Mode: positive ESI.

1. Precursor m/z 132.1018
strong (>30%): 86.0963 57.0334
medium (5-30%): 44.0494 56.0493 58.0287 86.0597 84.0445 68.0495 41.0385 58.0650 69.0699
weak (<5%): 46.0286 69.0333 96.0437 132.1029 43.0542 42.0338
Ion formula C6H14NO2+; adduct and structure open. Likely class: Carboxylic acids and derivatives. Confidence 1.00. tR 20 s. Energy setting: 50.
Peak assignments: 41.0385 = C3H5+ (C3H9NO2 lost); 44.0494 = C2H6N+ (C4H8O2 lost); 56.0493 = C3H6N+ (C3H8O2 lost); 57.0334 = C3H5O+ (C3H9NO lost); 58.0287 = C2H4NO+ (C4H10O lost); 58.0650 = C3H8N+ (C3H6O2 lost); 68.0495 = C4H6N+ (C2H8O2 lost); 69.0699 = C5H9+ (CH5NO2 lost); 84.0445 = C4H6NO+ (C2H8O lost); 86.0597 = C4H8NO+ (C2H6O lost); 86.0963 = C5H12N+ (CH2O2 lost); 132.1029 = C6H14NO2+ precursor

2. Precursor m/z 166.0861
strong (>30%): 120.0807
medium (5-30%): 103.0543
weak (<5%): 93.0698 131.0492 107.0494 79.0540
Level 2: Phenylalanine | C9H11NO2 | [M+H]+ | NC(Cc1ccccc1)C(=O)O. (Organic acids and derivatives > Carboxylic acids and derivatives). tR 20 s. Energy setting: 50.
Peak assignments: 79.0540 = C6H7+ (C3H5NO2 lost); 93.0698 = C7H9+ (C2H3NO2 lost); 103.0543 = C8H7+ (CH5NO2 lost); 107.0494 = C7H7O+ (C2H5NO lost); 120.0807 = C8H10N+ (CH2O2 lost); 131.0492 = C9H7O+ (H2O + NH3 lost)

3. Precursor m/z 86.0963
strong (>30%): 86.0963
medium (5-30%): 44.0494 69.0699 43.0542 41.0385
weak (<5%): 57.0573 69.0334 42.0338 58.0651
Ion formula C5H12N+; adduct and structure open. May be an in-source fragment. Confidence 1.00. tR 21 s. Energy setting: 50.
Peak assignments: 41.0385 = C3H5+ (C2H7N lost); 42.0338 = C2H4N+ (C3H8 lost); 43.0542 = C3H7+ (C2H5N lost); 44.0494 = C2H6N+ (C3H6 lost); 69.0699 = C5H9+ (NH3 lost); 86.0963 = C5H12N+ precursor

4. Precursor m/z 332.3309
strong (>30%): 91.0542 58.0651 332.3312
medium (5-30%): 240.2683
Ion formula C23H42N+; adduct and structure open. Likely class: Benzene and substituted derivatives. Confidence 1.00. tR 21 s. Energy setting: 50.
Peak assignments: 58.0651 = C3H8N+; 91.0542 = C7H7+; 240.2683 = C16H34N+ (C7H8 lost); 332.3312 = C23H42N+ precursor

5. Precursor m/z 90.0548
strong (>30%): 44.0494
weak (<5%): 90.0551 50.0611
Ion formula C3H8NO2+; adduct and structure open. Confidence 1.00. tR 21 s. Energy setting: 50.
Possible structures for C3H7NO2 [M+H]+ (probability): Alanine, CC(N)C(=O)O, p=5%; beta-Alanine, NCCC(=O)O, p=5%; Sarcosine, CNCC(=O)O, p=5%; other, p=85%
Peak assignments: 44.0494 = C2H6N+ (CH2O2 lost); 90.0551 = C3H8NO2+ precursor

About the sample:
Species: Escherichia coli
MS platform: Thermo Orbitrap Exploris 240
Material: culture supernatant
Dose: 4x MIC
Strain: clinical isolate
Time: 4 h
Dataset: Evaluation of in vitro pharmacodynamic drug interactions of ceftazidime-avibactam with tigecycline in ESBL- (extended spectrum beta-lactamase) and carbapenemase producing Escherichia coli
